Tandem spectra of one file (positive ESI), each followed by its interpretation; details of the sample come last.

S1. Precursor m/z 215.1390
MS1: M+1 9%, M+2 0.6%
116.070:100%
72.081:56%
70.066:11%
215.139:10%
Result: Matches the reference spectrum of Valylproline. Formula C10H18N2O3, ion [M+H]+, structure CC(C)C(N)C(=O)N1CCCC1C(=O)O. Retention 2.5 min. CE 30.
Peak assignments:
  215.139 C10H19N2O3+ precursor
  116.070 C5H10NO2+ (piece *N1CCCC1C(=O)O)
  72.081 C4H10N+ valine immonium
  70.066 C4H8N+ pyrrolinium (proline/pyrrolidine immonium)

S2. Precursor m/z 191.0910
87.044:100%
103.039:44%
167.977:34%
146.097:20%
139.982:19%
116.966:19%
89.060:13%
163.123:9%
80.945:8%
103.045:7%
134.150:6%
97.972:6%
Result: Composition C8H15O5+; not identified further. Confidence 0.98. Retention 2.7 min. CE 30.
Peak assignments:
  103.039 C4H7O3+ loss of C4H8O2
  89.060 C4H9O2+ loss of C4H6O3
  87.044 C4H7O2+ loss of C4H8O3

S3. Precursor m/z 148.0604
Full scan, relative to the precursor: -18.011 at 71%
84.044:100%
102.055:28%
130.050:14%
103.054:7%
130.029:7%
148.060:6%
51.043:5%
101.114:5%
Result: Composition C5H10NO4+; not identified further. Confidence 1.00. Retention 1.6 min. CE 30.
Peak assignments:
  148.060 C5H10NO4+ precursor
  130.050 C5H8NO3+ loss of H2O
  102.055 C4H8NO2+ loss of CH2O2
  84.044 C4H6NO+ loss of CH2O2 + H2O

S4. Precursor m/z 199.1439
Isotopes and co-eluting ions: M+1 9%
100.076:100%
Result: Composition C10H19N2O2+; not identified further. Confidence 0.99. Retention 2.6 min. CE 30.
Peak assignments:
  100.076 C5H10NO+ loss of C5H9NO

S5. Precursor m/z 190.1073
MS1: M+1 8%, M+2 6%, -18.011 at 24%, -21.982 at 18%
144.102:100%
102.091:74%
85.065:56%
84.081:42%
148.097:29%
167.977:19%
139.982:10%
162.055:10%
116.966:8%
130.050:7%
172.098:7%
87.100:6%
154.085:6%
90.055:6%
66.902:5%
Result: Composition C8H16NO4+; not identified further. Confidence 1.00. Retention 2.1 min. CE 30.
Peak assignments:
  172.098 C8H14NO3+ loss of H2O
  148.097 C6H14NO3+ loss of C2H2O
  144.102 C7H14NO2+ loss of CH2O2
  130.050 C5H8NO3+ loss of C3H8O
  102.091 C5H12NO+ loss of C3H4O3
  90.055 C3H8NO2+ loss of C5H8O2
  85.065 C5H9O+ loss of C3H7NO3
  84.081 C5H10N+ loss of C3H6O4

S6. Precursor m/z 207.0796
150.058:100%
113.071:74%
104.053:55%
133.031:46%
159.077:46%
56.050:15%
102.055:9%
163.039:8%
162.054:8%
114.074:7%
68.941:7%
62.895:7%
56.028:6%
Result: Tentative: Glycyl-dl-methionine (C7H14N2O3S, [M+H]+), C(CSC)C(NC(=O)CN)C(=O)O, or a close isomer. Retention 1.6 min. CE 30.
Peak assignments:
  159.077 C6H11N2O3+ loss of CH4S
  150.058 C5H12NO2S+ loss of C2H3NO
  133.031 C5H9O2S+ loss of C2H6N2O
  113.071 C5H9N2O+ loss of C2H6O2S
  104.053 C4H10NS+ loss of C3H5NO3
  102.055 C4H8NO2+ loss of C3H7NOS
  56.050 C3H6N+ loss of C4H9NO3S

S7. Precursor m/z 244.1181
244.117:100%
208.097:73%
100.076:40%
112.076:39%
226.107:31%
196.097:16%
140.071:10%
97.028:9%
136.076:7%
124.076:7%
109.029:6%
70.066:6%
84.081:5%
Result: Composition C11H18NO5+; not identified further. Confidence 0.99. Retention 2.7 min. CE 30.
Peak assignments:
  244.117 C11H18NO5+ precursor
  226.107 C11H16NO4+ loss of H2O
  208.097 C11H14NO3+ loss of 2 H2O
  196.097 C10H14NO3+ loss of CH4O2
  140.071 C7H10NO2+ loss of C4H8O3
  136.076 C8H10NO+ loss of C3H8O4
  124.076 C7H10NO+ loss of C4H8O4
  112.076 C6H10NO+ loss of C5H8O4
  109.029 C6H5O2+ loss of C5H13NO3
  100.076 C5H10NO+ loss of C6H8O4
  97.028 C5H5O2+ loss of C6H13NO3
  84.081 C5H10N+ loss of C6H8O5
  70.066 C4H8N+ loss of C7H10O5
Chance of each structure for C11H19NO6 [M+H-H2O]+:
  O=C1CCCCN1CC1(O)OC(CO)C(O)C1O (in silico): 9%
  O=C1CCCCN1CC1(O)OCC(O)C(O)C1O (in silico): 4%
  none of these: 87%

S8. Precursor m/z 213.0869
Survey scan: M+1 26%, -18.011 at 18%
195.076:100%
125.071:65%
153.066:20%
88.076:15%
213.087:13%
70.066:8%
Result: No confident match or formula. Retention 1.9 min. CE 30.

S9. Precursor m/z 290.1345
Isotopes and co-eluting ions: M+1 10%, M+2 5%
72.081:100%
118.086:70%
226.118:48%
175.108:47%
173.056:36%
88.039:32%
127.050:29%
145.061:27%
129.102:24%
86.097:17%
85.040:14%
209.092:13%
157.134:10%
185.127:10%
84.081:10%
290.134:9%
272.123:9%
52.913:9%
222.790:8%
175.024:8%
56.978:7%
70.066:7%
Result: C11H20N3O6+; most likely C11H19N3O6 as [M+H]+. No structure assigned. Confidence 0.98. Retention 2.1 min. CE 30.
Peak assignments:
  290.134 C11H20N3O6+ precursor
  226.118 C10H16N3O3+ loss of CH2O2 + H2O
  209.092 C10H13N2O3+ loss of CH7NO3
  175.108 C7H15N2O3+ loss of C4H5NO3
  175.024 C6H7O6+ loss of C5H13N3
  173.056 C6H9N2O4+ loss of C5H11NO2
  157.134 C8H17N2O+ loss of C3H3NO5
  145.061 C5H9N2O3+ loss of C6H11NO3
  129.102 C6H13N2O+ loss of C5H7NO5
  127.050 C5H7N2O2+ loss of C6H13NO4
  118.086 C5H12NO2+ loss of C6H8N2O4
  88.039 C3H6NO2+
  86.097 C5H12N+
  85.040 C3H5N2O+
  84.081 C5H10N+
  72.081 C4H10N+
  70.066 C4H8N+
Chance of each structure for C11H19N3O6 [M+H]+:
  Asp-Gly-Val, CC(C)C(NC(=O)CNC(=O)C(N)CC(=O)O)C(=O)O: 43%
  none of these: 57%

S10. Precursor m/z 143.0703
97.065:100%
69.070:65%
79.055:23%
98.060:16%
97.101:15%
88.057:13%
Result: Composition C7H11O3+; not identified further. Confidence 1.00. Retention 1.8 min. CE 30.
Peak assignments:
  97.065 C6H9O+ loss of CH2O2
  79.055 C6H7+ loss of CH2O2 + H2O
  69.070 C5H9+ loss of C2H2O3

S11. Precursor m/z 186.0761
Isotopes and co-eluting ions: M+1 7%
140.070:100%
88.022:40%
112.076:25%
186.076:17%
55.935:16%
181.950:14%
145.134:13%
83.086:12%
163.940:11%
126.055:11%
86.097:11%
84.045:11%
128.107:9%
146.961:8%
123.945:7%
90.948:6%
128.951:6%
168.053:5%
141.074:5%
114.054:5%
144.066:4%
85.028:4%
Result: Composition C8H12NO4+; not identified further. Confidence 1.00. Retention 1.8 min. CE 30.
Peak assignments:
  186.076 C8H12NO4+ precursor
  144.066 C6H10NO3+ loss of C2H2O
  140.070 C7H10NO2+ loss of CH2O2
  126.055 C6H8NO2+ loss of C2H4O2
  114.054 C5H8NO2+ loss of C3H4O2
  112.076 C6H10NO+ loss of C2H2O3
  86.097 C5H12N+ loss of C3O4
  85.028 C4H5O2+ loss of C4H7NO2
  84.045 C4H6NO+ loss of C4H6O3
  83.086 C6H11+ loss of C2HNO4

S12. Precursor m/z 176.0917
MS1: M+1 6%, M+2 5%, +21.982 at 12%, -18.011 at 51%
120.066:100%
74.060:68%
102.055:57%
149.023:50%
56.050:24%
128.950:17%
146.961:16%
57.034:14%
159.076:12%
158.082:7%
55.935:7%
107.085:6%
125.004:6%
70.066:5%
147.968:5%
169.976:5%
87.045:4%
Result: C7H14NO4+; most likely C7H13NO4 as [M+H]+. No structure assigned. Class: Carboxylic acids and derivatives. Confidence 0.97. Retention 2.0 min. CE 30.
Peak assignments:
  158.082 C7H12NO3+ loss of H2O
  120.066 C4H10NO3+ loss of C3H4O
  102.055 C4H8NO2+ loss of C3H6O2
  87.045 C4H7O2+ loss of C3H7NO2
  74.060 C3H8NO+ loss of C4H6O3
  70.066 C4H8N+ loss of C3H6O4
  57.034 C3H5O+ loss of C4H9NO3
  56.050 C3H6N+ loss of C4H8O4

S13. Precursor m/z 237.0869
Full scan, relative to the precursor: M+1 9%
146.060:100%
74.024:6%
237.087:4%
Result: Composition C11H13N2O4+; not identified further. Confidence 0.99. Retention 1.7 min. CE 30.
Peak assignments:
  237.087 C11H13N2O4+ precursor
  146.060 C9H8NO+ loss of C2H5NO3
  74.024 C2H4NO2+ loss of C9H9NO2
Chance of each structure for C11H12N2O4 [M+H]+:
  3-(3-hydroxy-2-oxo-2,3-dihydro-1H-indol-3-yl)-alanine, NC(CC1(O)C(=O)Nc2ccccc21)C(=O)O: 34%
  O=C(O)C(Cc1c[nH]c2ccc(O)cc12)NO: 6%
  Formylkynurenine, NC(CC(=O)c1ccccc1NC=O)C(=O)O: 4%
  none of these: 56%

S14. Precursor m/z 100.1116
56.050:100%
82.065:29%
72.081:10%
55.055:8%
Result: C6H14N+; most likely C6H13N as [M+H]+. No structure assigned. Confidence 1.00. Retention 2.6 min. CE 30.
Peak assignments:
  72.081 C4H10N+ loss of C2H4
  56.050 C3H6N+ loss of C3H8
  55.055 C4H7+ loss of C2H7N
Chance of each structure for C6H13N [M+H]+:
  Cyclohexylamine, NC1CCCCC1: 21%
  4-Methylpiperidine, CC1CCNCC1: 8%
  Hexamethyleneimine, C1CCCNCC1: 3%
  none of these: 68%

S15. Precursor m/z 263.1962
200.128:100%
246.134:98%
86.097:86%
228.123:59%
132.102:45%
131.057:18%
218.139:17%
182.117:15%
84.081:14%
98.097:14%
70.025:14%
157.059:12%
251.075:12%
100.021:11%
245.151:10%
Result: Composition C12H27N2O4+; not identified further. Confidence 0.93. Retention 1.6 min. CE 30.
Peak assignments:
  218.139 C10H20NO4+ loss of C2H7N
  200.128 C10H18NO3+ loss of C2H9NO
  182.117 C10H16NO2+ loss of C2H11NO2
  132.102 C6H14NO2+ loss of C6H13NO2
  98.097 C6H12N+ loss of C6H15NO4
  86.097 C5H12N+ loss of C7H15NO4
  84.081 C5H10N+ loss of C7H17NO4
Chance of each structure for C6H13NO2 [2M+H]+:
  Leucine, CC(C)CC(N)C(=O)O: 15%
  Isoleucine, CCC(C)C(N)C(=O)O: 10%
  Norleucine, CCCCC(N)C(=O)O: 8%
  none of these: 67%

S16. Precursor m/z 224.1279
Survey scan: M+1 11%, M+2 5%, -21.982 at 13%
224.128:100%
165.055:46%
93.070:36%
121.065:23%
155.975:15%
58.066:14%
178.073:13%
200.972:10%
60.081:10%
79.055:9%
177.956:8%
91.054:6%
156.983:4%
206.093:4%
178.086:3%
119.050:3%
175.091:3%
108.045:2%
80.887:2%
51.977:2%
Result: Composition C12H18NO3+; not identified further. Confidence 1.00. Retention 2.0 min. CE 30.
Peak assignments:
  224.128 C12H18NO3+ precursor
  178.086 C10H12NO2+ loss of C2H6O
  165.055 C9H9O3+ loss of C3H9N
  121.065 C8H9O+ loss of C4H9NO2
  119.050 C8H7O+ loss of C4H11NO2
  108.045 C6H6NO+ loss of C6H12O2
  93.070 C7H9+ loss of C5H9NO3
  91.054 C7H7+ loss of C5H11NO3
  79.055 C6H7+ loss of C6H11NO3
  60.081 C3H10N+ loss of C9H8O3
  58.066 C3H8N+ loss of C9H10O3

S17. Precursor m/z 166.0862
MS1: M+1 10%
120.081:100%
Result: Putatively Phenylalanine (C9H11NO2, [M+H]+): NC(Cc1ccccc1)C(=O)O. Retention 2.5 min. CE 30.
Peak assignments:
  120.081 C8H10N+ loss of CH2O2

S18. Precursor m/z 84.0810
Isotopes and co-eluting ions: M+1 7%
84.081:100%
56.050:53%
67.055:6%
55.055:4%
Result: Composition C5H10N+; not identified further. Confidence 1.00. Retention 2.2 min. CE 30.
Peak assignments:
  84.081 C5H10N+ precursor
  67.055 C5H7+ loss of NH3
  56.050 C3H6N+ loss of C2H4
  55.055 C4H7+ loss of CH3N
Chance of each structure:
  Prolinol, OCC1CCCN1 as [M+H-H2O]+: 21%
  piperidin-3-ol, OC1CCCNC1 as [M+H-H2O]+: 10%
  Tetrahydropyridine, C1=CNCCC1 as [M+H]+: 5%
  none of these: 64%

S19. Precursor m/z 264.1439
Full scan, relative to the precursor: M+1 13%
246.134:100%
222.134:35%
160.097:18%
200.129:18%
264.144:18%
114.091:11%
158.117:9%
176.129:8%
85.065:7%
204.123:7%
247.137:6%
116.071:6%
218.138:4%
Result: Tentative composition C11H22NO6+. Confidence 0.87. Retention 2.4 min. CE 30.
Peak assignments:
  264.144 C11H22NO6+ precursor
  246.134 C11H20NO5+ loss of H2O
  222.134 C9H20NO5+ loss of C2H2O
  218.138 C10H20NO4+ loss of CH2O2
  204.123 C9H18NO4+ loss of C2H4O2
  200.129 C10H18NO3+ loss of CH2O2 + H2O
  176.129 C8H18NO3+ loss of C3H4O3
  160.097 C7H14NO3+ loss of C4H8O3
  158.117 C8H16NO2+ loss of C3H6O4
  116.071 C5H10NO2+ loss of C6H12O4
  114.091 C6H12NO+ loss of C5H10O5
  85.065 C5H9O+ loss of C6H13NO5

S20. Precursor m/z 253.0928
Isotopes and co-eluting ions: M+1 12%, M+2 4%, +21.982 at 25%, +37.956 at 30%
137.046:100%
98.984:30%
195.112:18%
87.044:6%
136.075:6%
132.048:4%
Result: C10H13N4O4+; most likely C10H12N4O4 as [M+H]+. No structure assigned. Confidence 0.98. Retention 1.7 min. CE 30.
Peak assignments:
  137.046 C5H5N4O+ loss of C5H8O3
  136.075 C8H10NO+ loss of C2H3N3O3
  87.044 C4H7O2+ loss of C6H6N4O2
Chance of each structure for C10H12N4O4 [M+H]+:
  Deoxyinosine, O=c1[nH]cnc2c1ncn2C1CC(O)C(CO)O1: 30%
  none of these: 70%

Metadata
Mass spectrometer: Thermo Scientific Q Exactive Plus
